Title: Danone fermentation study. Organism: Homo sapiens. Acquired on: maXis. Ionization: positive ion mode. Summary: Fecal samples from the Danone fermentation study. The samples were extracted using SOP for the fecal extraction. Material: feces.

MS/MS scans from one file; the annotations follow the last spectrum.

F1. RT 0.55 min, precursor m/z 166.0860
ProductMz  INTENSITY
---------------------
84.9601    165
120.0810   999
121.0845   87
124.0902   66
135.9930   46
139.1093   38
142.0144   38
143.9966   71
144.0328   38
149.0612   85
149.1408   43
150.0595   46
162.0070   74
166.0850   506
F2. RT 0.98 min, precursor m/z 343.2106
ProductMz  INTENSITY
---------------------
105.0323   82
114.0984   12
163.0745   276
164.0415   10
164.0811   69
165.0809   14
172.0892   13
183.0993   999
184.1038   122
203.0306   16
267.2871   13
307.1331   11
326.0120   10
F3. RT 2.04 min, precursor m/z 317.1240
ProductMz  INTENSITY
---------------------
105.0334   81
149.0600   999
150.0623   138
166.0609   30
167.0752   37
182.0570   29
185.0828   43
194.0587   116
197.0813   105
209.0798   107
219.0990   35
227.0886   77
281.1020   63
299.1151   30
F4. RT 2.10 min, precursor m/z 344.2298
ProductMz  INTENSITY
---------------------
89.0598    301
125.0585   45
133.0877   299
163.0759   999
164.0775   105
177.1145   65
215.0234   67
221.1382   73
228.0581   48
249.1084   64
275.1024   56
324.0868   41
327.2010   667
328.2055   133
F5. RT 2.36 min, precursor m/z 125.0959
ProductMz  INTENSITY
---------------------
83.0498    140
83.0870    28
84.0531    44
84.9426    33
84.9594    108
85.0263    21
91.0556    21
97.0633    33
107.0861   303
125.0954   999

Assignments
F1 (166.0860): Likely formula C9H11NO2 ([M+H]+, ion C9H12NO2+).
Assigned peaks: 120.0810 C8H10N+ (CH2O2 lost); 166.0850 C9H12NO2+ (precursor)
Possible structures for C9H11NO2 [M+H]+ (probability): 0.13 Phenylalanine, NC(Cc1ccccc1)C(=O)O; 0.87 none of these
F2 (343.2106): Ion formula C16H32NaO6+; adduct and structure open. Confidence 0.97.
Assigned peaks: 163.0745 C10H11O2+; 183.0993 C8H16NaO3+
F3 (317.1240): Ion formula C14H21O8+; adduct and structure open. Possibly formed in the source.
Assigned peaks: 105.0334 C7H5O+; 149.0600 C9H9O2+; 197.0813 C10H13O4+; 209.0798 C11H13O4+; 281.1020 C14H17O6+ (2 H2O lost)
F4 (344.2298): Ion formula C14H34NO8+; adduct and structure open. Class: Organooxygen compounds. Confidence 1.00.
Assigned peaks: 89.0598 C4H9O2+; 163.0759 C10H11O2+; 327.2010 C14H31O8+ (NH3 lost)
F5 (125.0959): Ion formula C8H13O+; adduct and structure open. Confidence 1.00.
Assigned peaks: 83.0498 C5H7O+ (C3H6 lost); 107.0861 C8H11+ (H2O lost); 125.0954 C8H13O+ (precursor)
